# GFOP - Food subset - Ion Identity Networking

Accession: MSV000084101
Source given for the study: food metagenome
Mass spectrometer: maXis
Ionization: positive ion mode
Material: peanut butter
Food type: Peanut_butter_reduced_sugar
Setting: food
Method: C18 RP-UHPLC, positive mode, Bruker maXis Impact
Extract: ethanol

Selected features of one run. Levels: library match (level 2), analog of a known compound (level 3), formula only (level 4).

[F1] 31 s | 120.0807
[77.0382,26] <C6H5+>
[78.0465,2]
[91.0540,41] <C7H7+>
[92.0584,5]
[93.0658,8]
[95.0492,38]
[102.0466,8]
[103.0538,100] <C8H7+>
[104.0570,13]
[105.0447,65]
[106.0469,7]
[118.0659,11]
[120.0803,22] <C8H10N+ (precursor)>
Ion formula C8H10N+; adduct and structure open. Estimated probability 1.00.

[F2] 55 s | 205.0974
[115.0541,17] <C9H7+>
[117.0594,10]
[118.0650,80] <C8H8N+ from *c1c[nH]c2ccccc12>
[119.0690,6]
[130.0652,16] <C9H8N+ indolylmethyl (quinolinium)>
[132.0803,32] <C9H10N+ from *Cc1c[nH]c2ccccc12>
[142.0648,24] <C10H8N+>
[143.0725,44] <C10H9N+•>
[144.0806,47] <C10H10N+>
[146.0599,100] <C9H8NO+>
[147.0628,8]
[159.0917,14] <C10H11N2+ tryptophan immonium>
[170.0600,16] <C11H8NO+>
[188.0704,13] <C11H10NO2+>
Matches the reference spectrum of Tryptophan. Formula C11H12N2O2, ion [M+H]+, structure NC(Cc1c[nH]c2ccccc12)C(=O)O. (Organoheterocyclic compounds > Indoles and derivatives)

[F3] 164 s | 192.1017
[106.0644,11] <C7H8N+>
[107.0535,6]
[107.0718,15]
[108.0805,33] <C7H10N+>
[131.0615,6]
[132.0802,4] <C9H10N+>
[134.0596,33] <C8H8NO+>
[135.0446,10] <C8H7O2+>
[149.0743,44]
[150.0912,61] <C9H12NO+>
[151.0971,3]
[174.0903,5] <C11H12NO+>
[181.0707,4]
[192.1020,100] <C11H14NO2+ (precursor)>
Ion formula C11H14NO2+; adduct and structure open. Estimated probability 0.98.

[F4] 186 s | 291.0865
[119.0499,5] <C8H7O+>
[123.0436,51] <C7H7O2+>
[124.0474,4]
[133.0629,4]
[139.0395,100] <C7H7O3+>
[140.0422,5]
[143.0488,5] <C10H7O+>
[147.0437,28] <C9H7O2+>
[161.0591,11] <C10H9O2+>
[163.0381,4] <C9H7O3+>
[165.0516,5]
[179.0707,6] <C10H11O3+>
[189.0539,4] <C11H9O3+>
[207.0664,7]
C15H14O6, seen as [M+H]+. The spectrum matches epicatechin, Oc1cc(O)c2c(c1)OC(c1ccc(O)c(O)c1)C(O)C2 (MSI level 2). Alternative with the same formula: 3`,4,4`,5,7-Pentahydroxyflavan (Oc1cc(O)c2c(c1)OC(c1ccc(O)c(O)c1)CC2O). Belongs to Phenylpropanoids and polyketides / Flavonoids.

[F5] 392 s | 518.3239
[86.0967,7] <C5H12N+>
[104.1070,22] <C5H14NO+>
[124.9998,8] <C2H6O4P+>
[184.0736,100] <C5H15NO4P+>
[185.0771,6]
[350.2340,4]
[362.2338,9]
[363.2426,4]
[442.2012,7]
[460.2138,24]
[461.2191,6]
[500.3155,5]
[516.2405,13]
[518.3262,16] <C26H49NO7P+ (precursor)>
LPC 18:3, C26H48NO7P, [M+H]+; lysophosphatidylcholine by its class-specific fragments. Double-bond position and branching are not determined.
